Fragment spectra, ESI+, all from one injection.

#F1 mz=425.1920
70.066|28 "C4H8N+"
86.097|13 "C5H12N+"
91.055|16 "C7H7+"
114.055|12 "C5H8NO2+"
116.071|51 "C5H10NO2+"
120.081|41 "C8H10N+"
132.081|13 "C9H10N+"
162.091|9 "C10H12NO+"
171.080|13 "C12H11O+"
198.091|28 "C13H12NO+"
228.102|12 "C14H14NO2+"
246.112|18 "C14H16NO3+"
263.139|29 "C14H19N2O3+"
264.123|66 "C14H18NO4+"
341.149|78 "C19H21N2O4+ loss of CH8O4"
389.170|100 "C20H25N2O6+ loss of 2 H2O"
407.181|43 "C20H27N2O7+ loss of H2O"
425.190|46 "precursor"
Call: Ion C20H29N2O8+, likely [M+H]+ of C20H28N2O8; structure open. Class: Carboxylic acids and derivatives. Confidence 0.96. Eluted at 1.1 min.
Candidates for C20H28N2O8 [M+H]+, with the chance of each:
O=C(CNC(Cc1ccccc1)C(=O)N1CCCC1C(=O)O)C(O)C(O)C(O)CO (in silico), p=0.13
O=C(O)C1CCCN1C(=O)C(Cc1ccccc1)NCC1(O)OC(CO)C(O)C1O (in silico), p=0.04
none of these, p=0.83

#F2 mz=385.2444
70.066|100 "C4H8N+"
72.082|7 "C4H10N+"
86.097|19 "C5H12N+"
127.087|26 "C6H11N2O+"
155.081|20 "C7H11N2O2+"
215.139|42 "C10H19N2O3+"
229.154|14 "C11H21N2O3+"
272.160|8 "C12H22N3O4+"
385.244|15 "precursor"
Call: Ion C18H33N4O5+, likely [M+H]+ of C18H32N4O5; structure open. Confidence 0.97. Eluted at 1.1 min.
Candidates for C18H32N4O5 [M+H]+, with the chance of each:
CC(C)CC(N)C(=O)NCC(=O)N1CCCC1C(=O)NC(C(=O)O)C(C)C (in silico), p=0.11
CCC(C)C(N)C(=O)NCC(=O)N1CCCC1C(=O)NC(C(=O)O)C(C)C (in silico), p=0.09
none of these, p=0.80

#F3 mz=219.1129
72.045|5 "C3H6NO+"
120.081|100 "C8H10N+ loss of C4H5NO2"
128.058|4
146.096|10 "C10H12N+ loss of C2H3NO2"
174.091|5
191.118|10 "C11H15N2O+ loss of CO"
219.113|21 "precursor"
Call: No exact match. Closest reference: Prolylyphenylalanine, O=C(O)C(Cc1ccccc1)N=C(O)C1CCCN1 ([M+H-H2O]+ 245.1285), shifted by -26.0157 (-C2H2). Ion formula C12H15N2O2+. The scaffold is a hypothesis. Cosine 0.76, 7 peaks. Eluted at 1.2 min.

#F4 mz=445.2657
70.066|8 "C4H8N+"
72.082|8 "C4H10N+"
86.097|100 "C5H12N+"
148.060|10 "C5H10NO4+"
157.133|23 "C8H17N2O+"
185.128|14 "C9H17N2O2+"
261.144|25 "C11H21N2O5+"
298.212|7 "C15H28N3O3+"
445.267|8 "precursor"
Call: Ion C20H37N4O7+, likely [M+H]+ of C20H36N4O7; structure open. Confidence 0.98. Eluted at 1.2 min.

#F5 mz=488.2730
70.066|14 "C4H8N+"
86.097|100 "C5H12N+"
87.056|4 "C3H7N2O+"
87.100|4
141.102|9 "C7H13N2O+"
148.060|7 "C5H10NO4+"
155.118|16 "C8H15N2O+"
183.112|10 "C9H15N2O2+"
200.139|48 "C9H18N3O2+"
228.134|23 "C10H18N3O3+"
261.144|19 "C11H21N2O5+"
341.218|11
488.266|8 "precursor"
Call: Ion C21H38N5O8+, likely [M+H]+ of C21H37N5O8; structure open. Confidence 0.98. Eluted at 1.2 min.

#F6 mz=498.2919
70.066|100 "C4H8N+"
86.097|10 "C5H12N+"
141.102|7 "C7H13N2O+"
169.097|7 "C8H13N2O2+"
171.113|17 "C8H15N2O2+"
199.108|17 "C9H15N2O3+"
229.154|48 "C11H21N2O3+"
270.144|8
300.192|6 "C14H26N3O4+"
498.292|35 "precursor"
Call: Ion C23H40N5O7+, likely [M+H]+ of C23H39N5O7; structure open. Confidence 0.99. Eluted at 1.2 min.

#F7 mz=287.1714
57.071|6 "C4H9+"
60.056|4
70.066|44 "C4H8N+"
72.081|6 "C4H10N+"
85.065|7 "C5H9O+"
86.061|8 "C4H8NO+"
86.097|15 "C5H12N+"
112.087|11 "C5H10N3+"
116.071|8 "C5H10NO2+"
128.082|11 "C5H10N3O+"
153.138|6 "C9H17N2+"
156.077|9 "C6H10N3O2+"
174.087|39 "C6H12N3O3+"
181.134|14 "C10H17N2O+"
182.117|6 "C10H16NO2+"
227.139|22 "C11H19N2O3+ loss of CH4N2O"
228.123|9 "C11H18NO4+ loss of CH5N3"
287.171|100 "precursor"
Call: Ion C12H23N4O4+, likely [M+H]+ of C12H22N4O4; structure open. Confidence 0.99. Eluted at 1.2 min.

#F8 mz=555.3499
70.066|64 "C4H8N+"
72.082|19 "C4H10N+"
86.097|21 "C5H12N+"
130.050|9 "C5H8NO3+"
147.076|33 "C5H11N2O3+"
185.165|21 "C10H21N2O+"
213.160|15 "C11H21N2O2+"
227.103|6 "C10H15N2O4+"
229.154|5
244.129|100 "C10H18N3O4+"
343.197|8 "C15H27N4O5+"
555.349|11 "precursor"
Call: Ion C26H47N6O7+, likely [M+H]+ of C26H46N6O7; structure open. Confidence 0.99. Eluted at 1.2 min.

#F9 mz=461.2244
70.066|17 "C4H8N+"
72.082|18 "C4H10N+"
84.081|5 "C5H10N+"
86.097|100 "C5H12N+"
88.040|8 "C3H6NO2+"
118.086|8 "C5H12NO2+"
120.081|5 "C8H10N+"
141.102|5 "C7H13N2O+"
156.102|7 "C8H14NO2+"
173.092|5 "C7H13N2O3+"
173.129|6 "C8H17N2O2+"
183.113|9 "C9H15N2O2+"
187.107|16 "C8H15N2O3+"
201.123|75 "C9H17N2O3+"
229.118|20 "C10H17N2O4+"
233.113|22 "C9H17N2O5+"
261.144|6 "C11H21N2O5+"
344.146|13 "C14H22N3O7+"
Call: Ion C19H33N4O9+, likely [M+H]+ of C19H32N4O9; structure open. Confidence 0.96. Eluted at 1.2 min.

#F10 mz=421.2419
70.066|4 "C4H8N+"
86.097|2 "C5H12N+"
138.052|17 "C5H9NNaO2+"
164.068|2 "C7H11NNaO2+"
225.121|19 "C9H18N2NaO3+"
237.120|5 "C7H17N4O5+"
322.173|49 "C14H25N3NaO4+ loss of C5H9NO"
421.242|100 "precursor"
Call: Ion C19H34N4NaO5+, likely [M+Na]+ of C19H34N4O5; structure open. Confidence 0.99. Eluted at 1.2 min.
Candidates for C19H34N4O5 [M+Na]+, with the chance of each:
CCC(C)C(NC(=O)C(C)N)C(=O)N1CCCC1C(=O)NC(C(=O)O)C(C)C (in silico), p=0.06
CCC(C)C(N)C(=O)NC(C)C(=O)N1CCCC1C(=O)NC(C(=O)O)C(C)C (in silico), p=0.05
CC(C)CC(N)C(=O)NC(C)C(=O)N1CCCC1C(=O)NC(C(=O)O)C(C)C (in silico), p=0.03
none of these, p=0.86

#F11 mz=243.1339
84.045|80 "C4H6NO+"
86.097|100 "C5H12N+"
129.066|7 "C5H9N2O2+"
132.102|51 "C6H14NO2+"
141.066|4
195.091|5
197.128|47 "C10H17N2O2+ loss of CH2O2"
243.134|9 "precursor"
Call: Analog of Pyroglutamylvaline (CC(C)C(NC(=O)C1CCC(=O)N1)C(=O)O); mass difference +14.0157, +CH2. Ion C11H19N2O4+, neutral C11H18N2O4. Suggests one more CH2 (methylated form or homolog). Treat the relationship as a lead only. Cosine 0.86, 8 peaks. Eluted at 1.2 min.

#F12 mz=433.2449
70.066|73 "C4H8N+"
86.097|45 "C5H12N+"
120.081|26 "C8H10N+"
173.092|100 "C7H13N2O3+"
233.165|7 "C14H21N2O+"
261.158|4
Call: Ion C22H33N4O5+, likely [M+H]+ of C22H32N4O5; structure open. Confidence 0.96. Eluted at 1.2 min.

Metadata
Organism: Solanum tuberosum
Mass spectrometer: Orbitrap
Run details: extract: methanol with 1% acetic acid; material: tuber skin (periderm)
